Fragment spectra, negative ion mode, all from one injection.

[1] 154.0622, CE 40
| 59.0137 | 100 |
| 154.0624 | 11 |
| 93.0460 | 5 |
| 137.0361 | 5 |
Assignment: Ion formula C6H8N3O2-; adduct and structure open. Class: Carboxylic acids and derivatives. Estimated probability 0.99. It comes off at 709 s.
Annotated peaks: 154.0624: precursor | 137.0361: C6H5N2O2- | 93.0460: C5H5N2- | 59.0137: C2H3O2-

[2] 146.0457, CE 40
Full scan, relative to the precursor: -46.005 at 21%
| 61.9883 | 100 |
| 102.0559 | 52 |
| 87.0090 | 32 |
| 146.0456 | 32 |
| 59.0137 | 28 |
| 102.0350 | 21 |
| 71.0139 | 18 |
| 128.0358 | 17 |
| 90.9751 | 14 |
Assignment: Ion formula C5H8NO4-; adduct and structure open. Class: Carboxylic acids and derivatives. Estimated probability 1.00. It comes off at 709 s.
Annotated peaks: 146.0456: precursor | 128.0358: C5H6NO3- | 102.0559: C4H8NO2- | 87.0090: C3H3O3- | 71.0139: C3H3O2- | 59.0137: C2H3O2-

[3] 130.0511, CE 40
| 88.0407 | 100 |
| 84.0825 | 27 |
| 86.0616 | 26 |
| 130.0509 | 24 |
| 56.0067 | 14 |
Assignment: Ion formula C5H8NO3-; adduct and structure open. Class: Carboxylic acids and derivatives. Estimated probability 0.99. It comes off at 714 s.
Annotated peaks: 130.0509: precursor | 88.0407: C3H6NO2- | 86.0616: C4H8NO-

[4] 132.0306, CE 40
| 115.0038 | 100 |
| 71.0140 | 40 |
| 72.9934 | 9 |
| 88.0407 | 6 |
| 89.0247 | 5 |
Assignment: Best structure, with high confidence: Aspartic acid, NC(CC(=O)O)C(=O)O (C4H7NO4, [M-H]-). Estimated probability 0.95. It comes off at 714 s.
Annotated peaks: 115.0038: C4H3O4- | 89.0247: C3H5O3- | 88.0407: C3H6NO2- | 72.9934: C2HO3- | 71.0140: C3H3O2-
Ranked candidates for C4H7NO4 [M-H]-: Aspartic acid, NC(CC(=O)O)C(=O)O (0.95) | not listed (0.05)

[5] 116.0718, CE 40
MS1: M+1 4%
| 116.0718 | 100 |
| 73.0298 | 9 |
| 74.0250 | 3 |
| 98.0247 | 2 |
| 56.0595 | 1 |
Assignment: Ion formula C5H10NO2-; adduct and structure open. Estimated probability 0.95. It comes off at 715 s.
Annotated peaks: 116.0718: precursor | 74.0250: C2H4NO2- | 73.0298: C3H5O2-

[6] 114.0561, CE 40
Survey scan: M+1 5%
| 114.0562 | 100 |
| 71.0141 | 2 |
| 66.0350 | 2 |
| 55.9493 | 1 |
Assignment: Ion formula C5H8NO2-; adduct and structure open. Estimated probability 0.90. It comes off at 719 s.
Annotated peaks: 114.0562: precursor | 71.0141: C3H3O2- | 66.0350: C4H4N-

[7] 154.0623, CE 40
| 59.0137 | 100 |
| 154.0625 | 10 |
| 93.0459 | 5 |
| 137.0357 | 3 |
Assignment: Ion formula C6H8N3O2-; adduct and structure open. Estimated probability 0.99. It comes off at 721 s.
Annotated peaks: 154.0625: precursor | 93.0459: C5H5N2- | 59.0137: C2H3O2-

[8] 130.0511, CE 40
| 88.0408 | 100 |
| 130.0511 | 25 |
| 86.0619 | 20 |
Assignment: Ion formula C5H8NO3-; adduct and structure open. Estimated probability 1.00. It comes off at 725 s.
Annotated peaks: 130.0511: precursor | 88.0408: C3H6NO2- | 86.0619: C4H8NO-

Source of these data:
Source: Mus musculus
Mass spectrometer: Thermo Q Exactive Orbitrap
Sample: material: tumor interstitial fluid (pancreatic ductal adenocarcinoma); treatment: vehicle (saline, oral gavage); time: 2 hours after treatment; chromatography: HILIC; XBridge Amide (100 x 4.6mm,3.5um)
Dataset: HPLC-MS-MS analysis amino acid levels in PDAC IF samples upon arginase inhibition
